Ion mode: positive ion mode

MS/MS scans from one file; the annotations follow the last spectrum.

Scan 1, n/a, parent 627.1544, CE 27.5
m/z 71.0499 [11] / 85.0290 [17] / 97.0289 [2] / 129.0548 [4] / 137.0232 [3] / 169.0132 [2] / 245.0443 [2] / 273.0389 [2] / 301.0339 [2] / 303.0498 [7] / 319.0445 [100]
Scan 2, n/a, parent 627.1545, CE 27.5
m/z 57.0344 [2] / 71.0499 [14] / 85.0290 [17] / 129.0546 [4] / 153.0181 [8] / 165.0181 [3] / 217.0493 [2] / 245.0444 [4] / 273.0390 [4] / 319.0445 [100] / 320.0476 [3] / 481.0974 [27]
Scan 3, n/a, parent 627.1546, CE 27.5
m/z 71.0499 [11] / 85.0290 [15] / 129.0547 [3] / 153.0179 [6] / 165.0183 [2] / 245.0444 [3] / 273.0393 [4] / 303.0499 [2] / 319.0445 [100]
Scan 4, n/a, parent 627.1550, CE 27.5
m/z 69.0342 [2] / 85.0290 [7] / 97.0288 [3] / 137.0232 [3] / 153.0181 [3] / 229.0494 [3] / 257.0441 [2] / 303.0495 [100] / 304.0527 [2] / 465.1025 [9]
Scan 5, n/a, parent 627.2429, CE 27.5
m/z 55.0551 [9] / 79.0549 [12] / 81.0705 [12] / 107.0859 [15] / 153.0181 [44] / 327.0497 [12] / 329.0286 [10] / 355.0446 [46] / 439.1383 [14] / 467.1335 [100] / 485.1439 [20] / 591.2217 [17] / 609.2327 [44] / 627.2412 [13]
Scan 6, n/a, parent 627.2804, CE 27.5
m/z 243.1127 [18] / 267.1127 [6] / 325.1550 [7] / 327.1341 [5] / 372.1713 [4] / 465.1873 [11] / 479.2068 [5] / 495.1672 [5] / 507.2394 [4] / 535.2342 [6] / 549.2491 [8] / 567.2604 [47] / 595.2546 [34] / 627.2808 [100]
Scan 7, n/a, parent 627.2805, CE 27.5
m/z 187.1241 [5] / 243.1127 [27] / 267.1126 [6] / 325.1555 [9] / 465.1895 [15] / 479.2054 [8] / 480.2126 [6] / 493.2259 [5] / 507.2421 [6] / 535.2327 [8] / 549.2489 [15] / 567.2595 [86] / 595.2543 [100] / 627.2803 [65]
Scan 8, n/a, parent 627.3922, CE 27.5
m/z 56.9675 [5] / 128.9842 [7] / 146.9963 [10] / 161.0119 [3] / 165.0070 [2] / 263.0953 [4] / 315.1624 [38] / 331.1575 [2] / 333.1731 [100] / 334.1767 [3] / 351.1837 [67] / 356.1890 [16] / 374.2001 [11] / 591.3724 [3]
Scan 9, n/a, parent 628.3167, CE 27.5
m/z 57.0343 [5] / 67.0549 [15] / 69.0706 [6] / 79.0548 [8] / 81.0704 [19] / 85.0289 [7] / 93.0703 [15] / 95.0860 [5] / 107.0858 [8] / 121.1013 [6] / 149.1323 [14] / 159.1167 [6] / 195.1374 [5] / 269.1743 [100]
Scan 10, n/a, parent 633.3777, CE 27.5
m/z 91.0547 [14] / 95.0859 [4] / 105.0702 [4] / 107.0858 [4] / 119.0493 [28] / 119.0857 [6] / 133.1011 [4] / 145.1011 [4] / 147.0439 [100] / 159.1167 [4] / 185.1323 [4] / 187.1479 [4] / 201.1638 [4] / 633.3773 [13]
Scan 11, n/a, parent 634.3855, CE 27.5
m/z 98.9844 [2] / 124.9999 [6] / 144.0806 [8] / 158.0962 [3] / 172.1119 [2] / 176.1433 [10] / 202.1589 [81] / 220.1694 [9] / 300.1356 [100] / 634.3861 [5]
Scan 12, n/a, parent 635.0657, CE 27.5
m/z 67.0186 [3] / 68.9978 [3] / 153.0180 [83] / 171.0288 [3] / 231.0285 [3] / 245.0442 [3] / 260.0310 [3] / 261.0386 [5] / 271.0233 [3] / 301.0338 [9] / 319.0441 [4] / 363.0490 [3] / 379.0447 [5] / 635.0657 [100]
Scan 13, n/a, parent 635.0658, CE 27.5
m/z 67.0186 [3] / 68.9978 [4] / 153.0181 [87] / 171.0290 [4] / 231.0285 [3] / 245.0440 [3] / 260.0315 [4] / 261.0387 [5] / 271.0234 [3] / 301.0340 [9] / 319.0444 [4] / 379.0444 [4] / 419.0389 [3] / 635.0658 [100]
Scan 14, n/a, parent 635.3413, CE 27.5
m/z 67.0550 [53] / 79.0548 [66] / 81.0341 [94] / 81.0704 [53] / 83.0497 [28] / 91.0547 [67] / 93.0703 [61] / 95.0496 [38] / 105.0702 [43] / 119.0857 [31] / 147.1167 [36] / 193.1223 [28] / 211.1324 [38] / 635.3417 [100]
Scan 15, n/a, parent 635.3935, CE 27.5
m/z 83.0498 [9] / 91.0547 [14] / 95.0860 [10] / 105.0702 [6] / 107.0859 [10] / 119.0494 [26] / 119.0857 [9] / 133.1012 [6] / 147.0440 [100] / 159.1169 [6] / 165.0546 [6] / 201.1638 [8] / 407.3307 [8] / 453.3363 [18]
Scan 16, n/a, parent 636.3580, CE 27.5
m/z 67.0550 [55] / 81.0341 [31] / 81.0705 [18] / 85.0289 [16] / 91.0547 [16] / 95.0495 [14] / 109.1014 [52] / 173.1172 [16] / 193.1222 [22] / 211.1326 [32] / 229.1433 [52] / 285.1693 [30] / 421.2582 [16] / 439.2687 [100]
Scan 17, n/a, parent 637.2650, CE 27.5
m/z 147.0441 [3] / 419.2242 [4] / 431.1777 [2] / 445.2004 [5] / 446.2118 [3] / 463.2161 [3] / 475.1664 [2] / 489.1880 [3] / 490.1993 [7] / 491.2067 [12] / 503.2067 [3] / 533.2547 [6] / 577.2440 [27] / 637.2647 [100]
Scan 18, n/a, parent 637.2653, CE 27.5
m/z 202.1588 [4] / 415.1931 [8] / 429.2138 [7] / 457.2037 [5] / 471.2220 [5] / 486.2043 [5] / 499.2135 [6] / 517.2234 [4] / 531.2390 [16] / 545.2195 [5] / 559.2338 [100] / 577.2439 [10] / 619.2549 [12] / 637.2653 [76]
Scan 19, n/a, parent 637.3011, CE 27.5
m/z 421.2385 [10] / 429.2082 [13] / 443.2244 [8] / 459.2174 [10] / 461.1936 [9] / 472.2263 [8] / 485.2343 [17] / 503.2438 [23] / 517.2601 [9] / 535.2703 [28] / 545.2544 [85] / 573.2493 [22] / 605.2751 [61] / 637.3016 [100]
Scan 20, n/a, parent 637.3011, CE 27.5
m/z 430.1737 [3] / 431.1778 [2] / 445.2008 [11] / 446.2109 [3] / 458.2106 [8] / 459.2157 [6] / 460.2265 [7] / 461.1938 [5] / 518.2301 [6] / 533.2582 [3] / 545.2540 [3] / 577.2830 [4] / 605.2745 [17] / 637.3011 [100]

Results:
1 (627.1544): Composition C27H31O17+; not identified further. Class: Flavonoids.
Peak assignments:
m/z 71.0499 C4H7O+
m/z 85.0290 C4H5O2+
m/z 129.0548 C6H9O3+
m/z 303.0498 C15H11O7+
m/z 319.0445 C15H11O8+
2 (627.1545): Likely formula C27H30O17 ([M+H]+, ion C27H31O17+). Class: Flavonoids. Confidence 0.89.
Peak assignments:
m/z 71.0499 C4H7O+
m/z 85.0290 C4H5O2+
m/z 153.0181 C7H5O4+
m/z 273.0390 C14H9O6+
m/z 319.0445 C15H11O8+
m/z 481.0974 C21H21O13+ (loss of C6H10O4)
3 (627.1546): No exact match. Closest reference: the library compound, CC1OC(OCC2OC(Oc3c(-c4cccc(O)c4O)oc4cc(O)cc(O)c4c3=O)C(O)C(O)C2O)C(O)C(O)C1O ([M+H]+ 611.1607), shifted by +15.9949 (+O). Formula C27H30O17, [M+H]+. Reads as an extra oxygen (hydroxylated or oxidized form).
Peak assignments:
m/z 71.0499 C4H7O+
m/z 85.0290 C4H5O2+
m/z 129.0547 C6H9O3+
m/z 153.0179 C7H5O4+
m/z 165.0183 C8H5O4+
m/z 245.0444 C13H9O5+
m/z 273.0393 C14H9O6+
m/z 303.0499 C15H11O7+
m/z 319.0445 C15H11O8+
4 (627.1550): Level 2: Quercetin 3-O-sophoroside | C27H30O17 | [M+H]+ | C1(O)C(O)C(CO)OC(Oc2c(-c3ccc(O)c(O)c3)oc3cc(O)cc(O)c3c2=O)C1OC1OC(CO)C(O)C(O)C1O Could also be Quercetin 3-gentiobioside (O=c1c(OC2OC(COC3OC(CO)C(O)C(O)C3O)C(O)C(O)C2O)c(-c2ccc(O)c(O)c2)oc2cc(O)cc(O)c12). (Phenylpropanoids and polyketides > Flavonoids).
Peak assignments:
m/z 69.0342 C4H5O+
m/z 85.0290 C4H5O2+
m/z 97.0288 C5H5O2+
m/z 137.0232 C7H5O3+
m/z 153.0181 C7H5O4+
m/z 229.0494 C13H9O4+
m/z 257.0441 C14H9O5+
m/z 303.0495 C15H11O7+
5 (627.2429): Ion formula probably C33H39O12+.
Peak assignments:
m/z 55.0551 C4H7+
m/z 79.0549 C6H7+
m/z 81.0705 C6H9+
m/z 107.0859 C8H11+
m/z 153.0181 C7H5O4+
m/z 327.0497 C17H11O7+
m/z 329.0286 C16H9O8+
m/z 355.0446 C18H11O8+
m/z 439.1383 C24H23O8+ (loss of C9H16O4)
m/z 467.1335 C25H23O9+ (loss of C8H16O3)
m/z 485.1439 C25H25O10+ (loss of C8H14O2)
m/z 591.2217 C33H35O10+ (loss of 2 H2O)
m/z 609.2327 C33H37O11+ (loss of H2O)
m/z 627.2412 C33H39O12+ (precursor)
6 (627.2804): Likely formula C35H38N4O7 ([M+H]+, ion C35H39N4O7+). Class: Tetrapyrroles and derivatives. Confidence 0.98.
Peak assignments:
m/z 243.1127 C14H15N2O2+
m/z 267.1127 C16H15N2O2+
m/z 325.1550 C19H21N2O3+
m/z 327.1341 C18H19N2O4+
m/z 372.1713 C23H22N3O2+
m/z 495.1672 C28H23N4O5+ (loss of C7H16O2)
m/z 535.2342 C32H31N4O4+ (loss of C3H8O3)
m/z 549.2491 C33H33N4O4+ (loss of C2H6O3)
m/z 567.2604 C33H35N4O5+ (loss of C2H4O2)
m/z 595.2546 C34H35N4O6+ (loss of CH4O)
m/z 627.2808 C35H39N4O7+ (precursor)
Possible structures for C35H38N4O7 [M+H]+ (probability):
C=CC1=C(C)C(=CC2=NC(=C3c4[nH]c(Cc5[nH]c(C=O)c(C)c5CC)c(C)c4C(=O)C3C(=O)OC)C(CCC(=O)O)C2C)NC1=O: 11%
none of these: 89%
7 (627.2805): Likely formula C35H38N4O7 ([M+H]+, ion C35H39N4O7+). Class: Tetrapyrroles and derivatives. Confidence 0.98.
Peak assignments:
m/z 243.1127 C14H15N2O2+
m/z 267.1126 C16H15N2O2+
m/z 325.1555 C19H21N2O3+
m/z 480.2126 C26H30N3O6+ (loss of C9H9NO)
m/z 535.2327 C32H31N4O4+ (loss of C3H8O3)
m/z 549.2489 C33H33N4O4+ (loss of C2H6O3)
m/z 567.2595 C33H35N4O5+ (loss of C2H4O2)
m/z 595.2543 C34H35N4O6+ (loss of CH4O)
m/z 627.2803 C35H39N4O7+ (precursor)
Possible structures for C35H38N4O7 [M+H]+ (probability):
C=CC1=C(C)C(=CC2=NC(=C3c4[nH]c(Cc5[nH]c(C=O)c(C)c5CC)c(C)c4C(=O)C3C(=O)OC)C(CCC(=O)O)C2C)NC1=O: 11%
none of these: 89%
8 (627.3922): Not annotated.
9 (628.3167): Likely formula C27H46O15 ([M+NH4]+, ion C27H50NO15+).
Peak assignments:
m/z 57.0343 C3H5O+
m/z 67.0549 C5H7+
m/z 69.0706 C5H9+
m/z 79.0548 C6H7+
m/z 81.0704 C6H9+
m/z 85.0289 C4H5O2+
m/z 93.0703 C7H9+
m/z 95.0860 C7H11+
m/z 107.0858 C8H11+
m/z 121.1013 C9H13+
m/z 149.1323 C11H17+
m/z 159.1167 C12H15+
m/z 195.1374 C12H19O2+
m/z 269.1743 C15H25O4+
10 (633.3777): Likely formula C39H52O7 ([M+H]+, ion C39H53O7+).
Peak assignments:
m/z 91.0547 C7H7+
m/z 105.0702 C8H9+
m/z 107.0858 C8H11+
m/z 119.0493 C8H7O+
m/z 119.0857 C9H11+
m/z 133.1011 C10H13+
m/z 145.1011 C11H13+
m/z 147.0439 C9H7O2+
m/z 187.1479 C14H19+
m/z 633.3773 C39H53O7+ (precursor)
11 (634.3855): Ion C35H57NO7P+; neutral C35H56NO7P, RDBE 9; structure open.
Peak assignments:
m/z 124.9999 C2H6O4P+
m/z 144.0806 C10H10N+
m/z 176.1433 C12H18N+
m/z 202.1589 C14H20N+
m/z 220.1694 C14H22NO+
m/z 300.1356 C14H23NO4P+
m/z 634.3861 C35H57NO7P+ (precursor)
12 (635.0657): Unassigned.
13 (635.0658): Unassigned.
14 (635.3413): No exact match. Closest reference: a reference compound, C=C1CCC2C(C)(COC3OC(COC(=O)CC(=O)O)C(O)C(O)C3O)CCCC2(C)C1CCC1=CCOC1=O ([M+H]+ 567.2800), shifted by +68.0626 (+C5H8). Formula C34H50O11, [M+H]+. Treat the relationship as a lead only.
Peak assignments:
m/z 67.0550 C5H7+
m/z 79.0548 C6H7+
m/z 81.0341 C5H5O+
m/z 81.0704 C6H9+
m/z 83.0497 C5H7O+
m/z 91.0547 C7H7+
m/z 93.0703 C7H9+
m/z 95.0496 C6H7O+
m/z 105.0702 C8H9+
m/z 119.0857 C9H11+
m/z 147.1167 C11H15+
m/z 193.1223 C12H17O2+
m/z 635.3417 C34H51O11+ (precursor)
15 (635.3935): Likely formula C39H54O7 ([M+H]+, ion C39H55O7+).
Peak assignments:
m/z 83.0498 C5H7O+
m/z 91.0547 C7H7+
m/z 95.0860 C7H11+
m/z 105.0702 C8H9+
m/z 107.0859 C8H11+
m/z 119.0494 C8H7O+
m/z 119.0857 C9H11+
m/z 133.1012 C10H13+
m/z 147.0440 C9H7O2+
m/z 159.1169 C12H15+
m/z 165.0546 C9H9O3+
m/z 201.1638 C15H21+
m/z 407.3307 C29H43O+
m/z 453.3363 C30H45O3+ (loss of C9H10O4)
16 (636.3580): Likely formula C30H50O13 ([M+NH4]+, ion C30H54NO13+). Confidence 0.99.
Peak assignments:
m/z 67.0550 C5H7+
m/z 81.0341 C5H5O+
m/z 81.0705 C6H9+
m/z 85.0289 C4H5O2+
m/z 91.0547 C7H7+
m/z 95.0495 C6H7O+
m/z 109.1014 C8H13+
m/z 173.1172 C9H17O3+
m/z 193.1222 C12H17O2+
m/z 211.1326 C12H19O3+
m/z 229.1433 C12H21O4+
m/z 285.1693 C15H25O5+
m/z 439.2687 C24H39O7+ (loss of C6H15NO6)
17 (637.2650): Likely formula C36H36N4O7 ([M+H]+, ion C36H37N4O7+). Confidence 0.92.
Peak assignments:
m/z 147.0441 C9H7O2+
m/z 419.2242 C28H27N4+
m/z 445.2004 C28H29O5+ (loss of C8H8N4O2)
m/z 446.2118 C31H28NO2+ (loss of C5H9N3O5)
m/z 463.2161 C34H27N2+ (loss of C2H10N2O7)
m/z 475.1664 C30H23N2O4+ (loss of C6H14N2O3)
m/z 577.2440 C34H33N4O5+ (loss of C2H4O2)
m/z 637.2647 C36H37N4O7+ (precursor)
Possible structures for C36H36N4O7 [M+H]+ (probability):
C=CC1=C(C)C2=NC1=CC1=NC(=CC3=NC4=C(C5=NC(=C2)C(C)C5CCC(=O)OC)C(O)(C(=O)OC)OC(=O)C4=C3C)C(CC)=C1C: 10%
none of these: 90%
18 (637.2653): Likely formula C36H36N4O7 ([M+H]+, ion C36H37N4O7+). Class: Tetrapyrroles and derivatives.
Peak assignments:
m/z 202.1588 C14H20N+
m/z 429.2138 C22H29N4O5+
m/z 545.2195 C33H29N4O4+ (loss of C3H8O3)
m/z 559.2338 C34H31N4O4+ (loss of C2H6O3)
m/z 577.2439 C34H33N4O5+ (loss of C2H4O2)
m/z 619.2549 C36H35N4O6+ (loss of H2O)
m/z 637.2653 C36H37N4O7+ (precursor)
19 (637.3011): Likely formula C37H40N4O6 ([M+H]+, ion C37H41N4O6+). Class: Tetrapyrroles and derivatives.
Peak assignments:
m/z 429.2082 C29H25N4+
m/z 461.1936 C26H27N3O5+•
m/z 472.2263 C33H30NO2+ (loss of C4H11N3O4)
m/z 535.2703 C33H35N4O3+ (loss of C4H6O3)
m/z 545.2544 C34H33N4O3+ (loss of C3H8O3)
m/z 573.2493 C35H33N4O4+ (loss of C2H8O2)
m/z 605.2751 C36H37N4O5+ (loss of CH4O)
m/z 637.3016 C37H41N4O6+ (precursor)
Possible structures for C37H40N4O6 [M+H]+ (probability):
C=Cc1c(C)c2cc3[nH]c(cc4nc(c(CC(=O)OC)c5nc(cc1[nH]2)C(C)=C5C(=O)OC)C(CCC(=O)OC)C4C)c(C)c3C=C: 23%
none of these: 77%
20 (637.3011): Likely formula C37H40N4O6 ([M+H]+, ion C37H41N4O6+). Class: Tetrapyrroles and derivatives. Confidence 0.91.
Peak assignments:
m/z 445.2008 C28H29O5+ (loss of C9H12N4O)
m/z 446.2109 C31H28NO2+ (loss of C6H13N3O4)
m/z 458.2106 C32H28NO2+ (loss of C5H13N3O4)
m/z 460.2265 C32H30NO2+ (loss of C5H11N3O4)
m/z 461.1938 C26H27N3O5+•
m/z 518.2301 C29H32N3O6+ (loss of C8H9N)
m/z 533.2582 C35H35NO4+•
m/z 545.2540 C34H33N4O3+ (loss of C3H8O3)
m/z 605.2745 C36H37N4O5+ (loss of CH4O)
m/z 637.3011 C37H41N4O6+ (precursor)
Possible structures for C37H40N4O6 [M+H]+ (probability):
C=CC1=C(C)C2=CC3=NC(=C(CC(=O)OC)C4=NC(=CC5=NC(=CC1=N2)C(C)=C5CC)C(C)=C4C(=O)OC)C(CCC(=O)OC)C3C: 17%
C=Cc1c2[nH]c(c1C)C=C1NC(=C3c4[nH]c(c(C)c4C(=O)C3C(=O)OC)C=c3[nH]c(c(C=O)c3CC)=C2)C(CCC(=O)OCC)C1C: 9%
none of these: 74%
